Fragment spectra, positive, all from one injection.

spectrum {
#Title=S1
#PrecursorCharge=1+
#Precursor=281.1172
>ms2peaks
82.945;4
107.050;3
133.065;100 C9H9O+
149.061;5 C9H9O2+
184.864;2
245.097;5
263.107;17 C18H15O2+
281.118;24 C18H17O3+ (precursor)
}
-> The ion is C18H17O3+. Likely class: Furanoid lignans. Retention time: 215 s.
Chance of each structure for C18H18O4 [M+H-H2O]+: Enterolactone, O=C1OCC(Cc2cccc(O)c2)C1Cc1cccc(O)c1 0.30; not listed 0.70

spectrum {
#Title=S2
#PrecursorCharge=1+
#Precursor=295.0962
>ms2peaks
107.050;2 C7H7O+
169.827;1
207.079;2
221.096;11 C16H13O+
225.091;17 C15H13O2+
239.106;1
249.091;19 C17H13O2+
253.085;19 C16H13O3+
254.089;2
267.101;41 C17H15O3+
277.086;6 C18H13O3+
283.093;1
295.096;100 C18H15O4+ (precursor)
}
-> The ion is C18H15O4+. Retention time: 203 s.

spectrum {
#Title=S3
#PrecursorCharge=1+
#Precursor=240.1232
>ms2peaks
55.055;17 C4H7+
83.049;4 C5H7O+
101.060;26 C5H9O2+
140.070;73 C7H10NO2+
148.025;4
181.046;5
240.123;100 C12H18NO4+ (precursor)
}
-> The ion is C12H18NO4+. Retention time: 63 s.
Chance of each structure for C12H17NO4 [M+H]+: CCc1c(O)c(=O)ccn1CCCCC(=O)O (in silico) 0.17; not listed 0.83

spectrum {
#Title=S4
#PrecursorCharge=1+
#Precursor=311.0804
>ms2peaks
68.050;8
92.049;5 C6H6N+
108.044;46 C6H6NO+
154.061;5 C6H8N3O2+
155.069;6
156.011;77 C6H6NO2S+
156.077;98 C6H10N3O2+
157.015;3
157.081;4
173.058;4
218.023;12 C6H8N3O4S+
236.033;4
245.103;21 C12H13N4O2+
311.080;100 C12H15N4O4S+ (precursor)
}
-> [M+H]+ of Sulfadimethoxine (C12H14N4O4S); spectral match. COc1cc(NS(=O)(=O)c2ccc(N)cc2)nc(OC)n1 Alternative with the same formula: Sulfadoxine (COc1ncnc(NS(=O)(=O)c2ccc(N)cc2)c1OC). (Benzenoids / Benzene and substituted derivatives). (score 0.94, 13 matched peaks). Retention time: 216 s.

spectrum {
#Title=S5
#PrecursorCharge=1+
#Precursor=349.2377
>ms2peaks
107.085;6 C8H11+
145.101;5 C11H13+
147.117;5 C11H15+
159.117;6 C12H15+
187.112;5 C13H15O+
241.196;8 C18H25+
267.210;5 C20H27+
283.205;12 C20H27O+
285.221;7 C20H29O+
295.205;13 C21H27O+
301.216;9 C20H29O2+
313.216;7 C21H29O2+
331.227;8 C21H31O3+
349.237;100 C21H33O4+ (precursor)
}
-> The ion is C21H33O4+. Likely class: Steroids and steroid derivatives. Retention time: 198 s.

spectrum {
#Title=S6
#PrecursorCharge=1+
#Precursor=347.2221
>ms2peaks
62.001;3
80.948;4
91.005;3
95.086;4 C7H11+
157.102;4 C12H13+
169.101;3 C13H13+
173.133;3 C13H17+
187.111;4 C13H15O+
255.175;4 C18H23O+
269.189;4 C19H25O+
299.201;17 C20H27O2+
311.200;13 C21H27O2+
329.210;4 C21H29O3+
347.221;100 C21H31O4+ (precursor)
}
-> C21H31O4+; most likely C21H30O4 as [M+H]+. No structure assigned. Likely class: Steroids and steroid derivatives. Retention time: 209 s.
Chance of each structure for C21H30O4 [M+H]+: 21-hydroxy-5beta-pregnane-3,11,20-trione, CC12CC(=O)C3C(CCC4CC(=O)CCC43C)C1CCC2C(=O)CO 0.25; CC(=O)C1CCC2C3CCC4CC(=O)CCC4(CO)C3C(=O)CC12C 0.17; 19-Hydroxydeoxycorticosterone, CC12CCC3C(CCC4=CC(=O)CCC43CO)C1CCC2C(=O)CO 0.14; not listed 0.44

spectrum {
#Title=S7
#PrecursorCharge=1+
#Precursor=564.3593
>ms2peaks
65.933;5
87.044;11 C4H7O2+
89.060;100 C4H9O2+ (piece *CCOCCO)
133.086;47 C6H13O3+ (piece *CCOCCOCCO)
177.113;7 C8H17O4+ (piece *CCOCCOCCOCCO)
221.190;6 C15H25O+
543.665;7
}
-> Best structure, with high confidence: dodecaethylene glycol, OCCOCCOCCOCCOCCOCCOCCOCCOCCOCCOCCOCCO (C24H50O13, [M+NH4]+). Likely class: Organooxygen compounds. Retention time: 178 s.
Chance of each structure for C24H50O13 [M+NH4]+: dodecaethylene glycol, OCCOCCOCCOCCOCCOCCOCCOCCOCCOCCOCCOCCO 0.96; not listed 0.04

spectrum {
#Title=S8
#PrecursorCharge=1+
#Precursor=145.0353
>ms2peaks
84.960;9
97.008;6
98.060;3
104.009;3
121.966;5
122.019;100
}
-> No confident match or formula. Retention time: 67 s.

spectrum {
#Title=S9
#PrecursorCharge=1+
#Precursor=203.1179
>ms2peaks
86.096;11
139.981;5
141.179;4
144.081;100 C10H10N+
174.822;5
182.211;4
186.091;7 C12H12NO+
}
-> C12H15N2O+; most likely C12H14N2O as [M+H]+. No structure assigned. Likely class: Indoles and derivatives. Retention time: 197 s.
Chance of each structure for C12H14N2O [M+H]+: N-Acetyltryptamine, CC(=O)NCCc1c[nH]c2ccccc12 0.19; not listed 0.81

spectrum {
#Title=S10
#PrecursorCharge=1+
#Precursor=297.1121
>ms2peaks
71.911;4
123.044;79 C7H7O2+
145.065;21 C10H9O+
149.060;33 C9H9O2+
161.059;17 C10H9O2+
187.075;39 C12H11O2+
233.097;5 C17H13O+
237.091;5 C16H13O2+
251.105;5
255.101;9 C16H15O3+
279.101;67 C18H15O3+
297.111;100 C18H17O4+ (precursor)
}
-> The ion is C18H17O4+. Retention time: 161 s.

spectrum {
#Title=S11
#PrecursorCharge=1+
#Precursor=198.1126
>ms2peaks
70.065;2 C4H8N+
74.097;9 C4H12N+
81.034;2 C5H5O+
100.076;3 C5H10NO+
102.015;2
102.927;2
112.076;2 C6H10NO+
138.091;50 C8H12NO+
152.107;19 C9H14NO+
174.985;6
180.102;5 C10H14NO2+
198.112;100 C10H16NO3+ (precursor)
}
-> The ion is C10H16NO3+. Retention time: 38 s.

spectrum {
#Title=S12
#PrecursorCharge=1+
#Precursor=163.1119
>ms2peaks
67.055;5 C5H7+
79.054;16 C6H7+
81.070;6 C6H9+
91.054;4 C7H7+
93.070;22 C7H9+
107.086;17 C8H11+
116.966;7
119.085;26 C9H11+
121.101;5 C9H13+
135.117;42 C10H15+
139.982;12
140.030;4
145.101;11 C11H13+
163.112;100 C11H15O+ (precursor)
}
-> The ion is C11H15O+. Retention time: 162 s.

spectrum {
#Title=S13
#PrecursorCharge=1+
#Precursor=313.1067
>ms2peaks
211.074;5
225.091;34 C15H13O2+
249.091;20 C17H13O2+
253.086;75 C16H13O3+
254.090;3
267.102;33 C17H15O3+
268.106;4
271.097;4 C16H15O4+
277.085;13 C18H13O3+
295.096;100 C18H15O4+
296.101;14
307.327;3
313.107;77 C18H17O5+ (precursor)
}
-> C18H17O5+; most likely C18H16O5 as [M+H]+. No structure assigned. Retention time: 204 s.

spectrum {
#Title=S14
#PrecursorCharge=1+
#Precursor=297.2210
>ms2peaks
85.065;26 C5H9O+
143.086;6 C11H11+
145.101;10 C11H13+
157.102;13 C12H13+
159.117;10 C12H15+
171.117;11 C13H15+
197.132;11 C15H17+
199.148;6 C15H19+
215.143;14 C15H19O+
223.148;14 C17H19+
239.178;5
253.196;6 C19H25+
279.211;20 C21H27+
297.221;100 C21H29O+ (precursor)
}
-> The ion is C21H29O+. Retention time: 198 s.

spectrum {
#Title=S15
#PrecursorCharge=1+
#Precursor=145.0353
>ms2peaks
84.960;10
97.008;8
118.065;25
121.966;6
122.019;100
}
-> No confident match or formula. Retention time: 57 s.

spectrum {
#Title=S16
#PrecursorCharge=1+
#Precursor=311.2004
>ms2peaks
85.065;61 C5H9O+
171.117;7 C13H15+
183.117;10 C14H15+
192.092;5
195.116;7 C15H15+
229.798;4
237.129;6
241.158;19 C17H21O+
251.180;21 C19H23+
253.160;6
267.173;6
269.190;29 C19H25O+
293.190;18 C21H25O+
311.201;100 C21H27O2+ (precursor)
}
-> The ion is C21H27O2+. Retention time: 160 s.
Chance of each structure: CC(=O)C1CC=C2C3=C(CCC21C)C1(C)CCC(=O)C=C1CC3 as [M+H]+ 0.26; CC(=O)C1CCC2C3C=CC4=CC(=O)CCC4(C)C3C(O)CC12C as [M+H-H2O]+ 0.09; 12ss-Hydroxy-pregna-4,6-dien-3,20-dion, CC(=O)C1CCC2C3C=CC4=CC(=O)CCC4(C)C3CC(O)C12C as [M+H-H2O]+ 0.08; not listed 0.57

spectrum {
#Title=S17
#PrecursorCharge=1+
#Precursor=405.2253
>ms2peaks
160.975;1
357.242;1
387.214;11 C21H32NaO5+
391.901;1
405.224;100 C21H34NaO6+ (precursor)
}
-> The ion is C21H34NaO6+. Retention time: 173 s.
Chance of each structure for C21H34O6 [M+Na]+: Stemphyloxin I, CCC(CO)C1C(C)(O)C(=O)C2CC(C)(O)CC(C)C2C1(C)C(=O)C=CO 0.33; Bicycloalternarene A, CC(C)=CCCC(C)(O)C(O)CCC(C)(O)C1CC2=C(CCC(O)C2=O)O1 0.05; not listed 0.62

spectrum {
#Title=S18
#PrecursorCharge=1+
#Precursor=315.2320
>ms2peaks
85.065;7 C5H9O+
95.086;6 C7H11+
109.101;6 C8H13+
147.117;6 C11H15+
157.101;6 C12H13+
159.117;17 C12H15+
195.117;14
215.143;8 C15H19O+
251.179;26 C19H23+
253.195;7 C19H25+
269.190;7 C19H25O+
279.210;25 C21H27+
297.221;52 C21H29O+
315.232;100 C21H31O2+ (precursor)
}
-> The ion is C21H31O2+. Likely class: Steroids and steroid derivatives. Retention time: 198 s.

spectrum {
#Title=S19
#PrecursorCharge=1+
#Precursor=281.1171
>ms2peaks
107.049;83 C7H7O+
133.065;25 C9H9O+
145.065;17 C10H9O+
159.081;2
161.060;20 C10H9O2+
187.075;33 C12H11O2+
221.095;2
235.112;4 C17H15O+
239.107;9 C16H15O2+
245.095;2
263.106;36 C18H15O2+
264.110;4
281.117;100 C18H17O3+ (precursor)
}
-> The ion is C18H17O3+. Retention time: 195 s.

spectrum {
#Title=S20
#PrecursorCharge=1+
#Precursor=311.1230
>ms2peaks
70.065;41
84.044;34 C4H6NO+
120.081;11
123.044;14 C7H7O2+
126.055;8
136.076;100 C8H10NO+
147.044;12 C9H7O2+
165.055;79 C9H9O3+
166.059;9
180.088;26
182.081;79 C9H12NO3+
213.123;53
214.127;9
311.126;10 C14H19N2O6+ (precursor)
}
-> Level 3: C14H18N2O6 | [M+H]+ | Glutamyltyrosine or isomer | NC(CCC(O)=NC(Cc1ccc(O)cc1)C(=O)O)C(=O)O Ambiguous: alpha-Glutamyl-Tyrosine (NC(CCC(=O)O)C(=O)NC(Cc1ccc(O)cc1)C(=O)O) fits too. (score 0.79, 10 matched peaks). Retention time: 33 s.

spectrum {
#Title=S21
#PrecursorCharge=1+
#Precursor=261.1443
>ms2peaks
84.044;37 C4H6NO+
86.096;100 C5H12N+
130.050;11 C5H8NO3+
132.102;62 C6H14NO2+
133.106;2
142.050;2 C6H8NO3+
198.112;10 C10H16NO3+
244.118;11 C11H18NO5+
261.145;8 C11H21N2O5+ (precursor)
}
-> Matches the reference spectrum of gamma-Glutamylleucine. Formula C11H20N2O5, ion [M+H]+, structure CC(C)CC(NC(=O)CCC(N)C(=O)O)C(=O)O. No standard was run, so an isomer is possible. Retention time: 61 s.

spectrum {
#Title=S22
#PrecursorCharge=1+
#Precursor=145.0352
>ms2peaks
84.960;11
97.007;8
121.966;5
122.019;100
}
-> Unassigned. Retention time: 89 s.

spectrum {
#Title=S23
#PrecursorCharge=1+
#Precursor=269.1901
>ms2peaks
58.071;4
59.951;4
85.065;61 C5H9O+
169.101;6 C13H13+
196.121;7
211.147;11 C16H19+
237.081;5
269.191;100 C19H25O+ (precursor)
}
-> The ion is C19H25O+. Retention time: 160 s.
Chance of each structure for C19H26O2 [M+H-H2O]+: CC12CCC(O)CC1=CCC1=C2CCC2(C)C(=O)CCC12 0.21; not listed 0.79

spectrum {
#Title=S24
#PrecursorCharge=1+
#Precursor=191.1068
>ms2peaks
67.055;8 C5H7+
79.055;7 C6H7+
93.070;7 C7H9+
107.048;7 C7H7O+
119.085;11 C9H11+
121.101;8 C9H13+
131.086;81 C10H11+
135.117;22 C10H15+
145.101;51 C11H13+
147.081;9 C10H11O+
149.096;48 C10H13O+
163.112;86 C11H15O+
173.096;20 C12H13O+
191.106;100 C12H15O2+ (precursor)
}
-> The ion is C12H15O2+. Retention time: 161 s.

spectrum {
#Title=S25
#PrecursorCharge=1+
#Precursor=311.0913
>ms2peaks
107.049;15 C7H7O+
182.136;3
211.076;7 C14H11O2+
247.075;95 C17H11O2+
248.079;13
254.078;4
265.085;14 C17H13O3+
293.080;4 C18H13O4+
311.091;100 C18H15O5+ (precursor)
}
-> C18H15O5+; most likely C18H14O5 as [M+H]+. No structure assigned. Retention time: 192 s.

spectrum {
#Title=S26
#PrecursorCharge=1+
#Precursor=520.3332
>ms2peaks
87.044;6 C4H7O2+
89.060;100 C4H9O2+ (piece *CCOCCO)
100.064;4
124.837;4
133.086;66 C6H13O3+ (piece *CCOCCOCCO)
177.112;19 C8H17O4+ (piece *CCOCCOCCOCCO)
327.018;5
397.095;5
409.272;5
413.962;5
}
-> Best structure, with high confidence: undecaethylene glycol, OCCOCCOCCOCCOCCOCCOCCOCCOCCOCCOCCO (C22H46O12, [M+NH4]+). Likely class: Organooxygen compounds. Retention time: 172 s.
Chance of each structure for C22H46O12 [M+NH4]+: undecaethylene glycol, OCCOCCOCCOCCOCCOCCOCCOCCOCCOCCOCCO 0.94; not listed 0.06

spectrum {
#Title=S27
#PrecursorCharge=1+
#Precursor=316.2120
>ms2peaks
62.060;4 C2H8NO+
66.946;4
81.070;6 C6H9+
84.081;7 C5H10N+
102.091;100 C5H12NO+
115.039;6 C5H7O3+
123.117;19 C9H15+
126.865;4
316.212;38 C16H30NO5+ (precursor)
}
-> C16H30NO5+; most likely C16H29NO5 as [M+H]+. No structure assigned. Likely class: Fatty Acyls. Retention time: 125 s.
Chance of each structure for C16H29NO5 [M+H]+: COC(=O)CCC(=O)OCCN1C(C)(C)CC(O)CC1(C)C 0.11; CC1(C)CC(OC(=O)CCCC(=O)O)CC(C)(C)N1CCO (in silico) 0.03; COC(=O)CCC(=O)OC1CC(C)(C)N(CCO)C(C)(C)C1 (in silico) 0.03; not listed 0.83

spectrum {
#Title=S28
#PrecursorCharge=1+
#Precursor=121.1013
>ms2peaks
55.055;4 C4H7+
62.929;3
67.055;33 C5H7+
79.054;67 C6H7+
80.057;2
84.960;5
91.054;7 C7H7+
93.070;84 C7H9+
94.073;4
97.008;18
103.054;5
105.070;4 C8H9+
116.966;4
121.101;100 C9H13+ (precursor)
}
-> The ion is C9H13+. Retention time: 161 s.

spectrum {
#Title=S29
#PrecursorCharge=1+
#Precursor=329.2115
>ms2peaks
85.065;25 C5H9O+
127.115;5
157.100;5
197.131;5
269.191;7 C19H25O+
281.191;6 C20H25O+
293.189;11 C21H25O+
311.201;12 C21H27O2+
329.212;100 C21H29O3+ (precursor)
}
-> The ion is C21H29O3+. Retention time: 167 s.

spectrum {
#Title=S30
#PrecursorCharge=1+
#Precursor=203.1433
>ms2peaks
119.086;47 C9H11+
120.089;5
133.065;5 C9H9O+
145.101;3
157.101;3
159.117;100 C12H15+
160.120;9
185.133;6 C14H17+
203.143;34 C14H19O+ (precursor)
}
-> The ion is C14H19O+. Retention time: 177 s.

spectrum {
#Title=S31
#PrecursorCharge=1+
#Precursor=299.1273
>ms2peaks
67.937;4
107.049;54 C7H7O+ (piece *Cc1cccc(O)c1)
112.088;3
133.065;100 C9H9O+
134.068;5
145.065;5 C10H9O+
149.060;4 C9H9O2+
162.005;4
235.112;8 C17H15O+
241.840;4
245.097;4 C18H13O+
263.106;16 C18H15O2+
281.117;8 C18H17O3+
}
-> Neutral formula C18H18O4 ([M+H]+); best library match Enterolactone, SMILES O=C1OCC(Cc2cccc(O)c2)C1Cc1cccc(O)c1. Class: Lignans, neolignans and related compounds > Furanoid lignans. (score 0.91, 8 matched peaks). Retention time: 217 s.

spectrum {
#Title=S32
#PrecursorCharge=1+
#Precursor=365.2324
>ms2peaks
81.070;11 C6H9+
107.086;11 C8H11+
131.086;10 C10H11+
239.179;10 C18H23+
257.191;11
265.194;10
283.205;10
289.217;10
293.190;13 C21H25O+
311.200;100 C21H27O2+
312.203;12
329.211;24 C21H29O3+
347.221;30 C21H31O4+
365.232;35 C21H33O5+ (precursor)
}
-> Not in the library, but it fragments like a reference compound (CC(CCC(=O)O)C1CCC2C3C(=O)C(O)C4CC(O)CCC4(C)C3CCC12C) offset by -42.0470 = -C3H6. 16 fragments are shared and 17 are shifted. So [M+H]+ of C21H32O5. The formula is firmer than the structure. Retention time: 183 s.

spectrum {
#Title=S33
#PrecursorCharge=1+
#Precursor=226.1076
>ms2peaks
55.055;9 C4H7+
82.065;3 C5H8N+
83.049;3 C5H7O+
101.060;18 C5H9O2+
113.037;1
126.055;50 C6H8NO2+
127.039;2 C6H7O3+
127.059;2
203.939;3
208.096;3 C11H14NO3+
208.944;2
226.107;100 C11H16NO4+ (precursor)
}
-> Ion formula probably C11H16NO4+. Retention time: 47 s.
Chance of each structure for C11H15NO4 [M+H]+: 5-(3-hydroxy-2-methyl-4-oxo-1-pyridinyl)pentanoic acid, Cc1c(O)c(=O)ccn1CCCCC(=O)O 0.35; not listed 0.65

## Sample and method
Species: Rattus norvegicus
MS platform: Q Exactive
Setting: site MI
Method: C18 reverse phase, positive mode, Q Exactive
Extract: 50% MeOH
Material: cecum
Data set: CMI - SEED - Cecum Metabolomics
Tags: rat, cecum, SEED, CMI
Repository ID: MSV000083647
